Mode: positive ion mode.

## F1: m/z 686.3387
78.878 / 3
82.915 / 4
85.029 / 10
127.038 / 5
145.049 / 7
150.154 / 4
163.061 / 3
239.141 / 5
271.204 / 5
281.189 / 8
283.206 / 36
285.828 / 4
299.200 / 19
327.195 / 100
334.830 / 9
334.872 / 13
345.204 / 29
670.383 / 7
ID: Likely formula C33H48O14 ([M+NH4]+, ion C33H52NO14+). (p = 0.95). It comes off at 6.6 min.
Fragment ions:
- 345.204 C21H29O4+
- 327.195 C21H27O3+
- 299.200 C20H27O2+
- 283.206 C20H27O+
- 281.189 C20H25O+
- 145.049 C6H9O4+
- 127.038 C6H7O3+
- 85.029 C4H5O2+

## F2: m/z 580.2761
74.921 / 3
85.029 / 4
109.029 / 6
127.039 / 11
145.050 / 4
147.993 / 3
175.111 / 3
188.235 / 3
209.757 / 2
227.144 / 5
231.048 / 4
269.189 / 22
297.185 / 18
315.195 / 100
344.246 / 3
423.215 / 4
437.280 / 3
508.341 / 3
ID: The ion is C29H42NO11+. (p = 0.91). It comes off at 6.7 min.
Fragment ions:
- 423.215 C26H31O5+
- 315.195 C20H27O3+
- 297.185 C20H25O2+
- 269.189 C19H25O+
- 227.144 C16H19O+
- 127.039 C6H7O3+
- 109.029 C6H5O2+
- 85.029 C4H5O2+

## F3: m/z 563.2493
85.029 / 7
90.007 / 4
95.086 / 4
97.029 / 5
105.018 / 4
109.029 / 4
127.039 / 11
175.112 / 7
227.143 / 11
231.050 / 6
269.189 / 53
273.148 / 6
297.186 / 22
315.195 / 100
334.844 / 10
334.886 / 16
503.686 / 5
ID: The ion is C29H39O11+. (p = 0.96). It comes off at 6.7 min.
Fragment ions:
- 315.195 C20H27O3+
- 297.186 C20H25O2+
- 273.148 C17H21O3+
- 269.189 C19H25O+
- 231.050 C9H11O7+
- 227.143 C16H19O+
- 175.112 C12H15O+
- 127.039 C6H7O3+
- 109.029 C6H5O2+
- 105.018 C3H5O4+
- 97.029 C5H5O2+
- 95.086 C7H11+
- 85.029 C4H5O2+

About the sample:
Sample origin: Fraxinus pennsylvanica
Mass spectrometer: Orbitrap Fusion
Material: leaf
Setting: botanical garden, adult live plants
Dataset: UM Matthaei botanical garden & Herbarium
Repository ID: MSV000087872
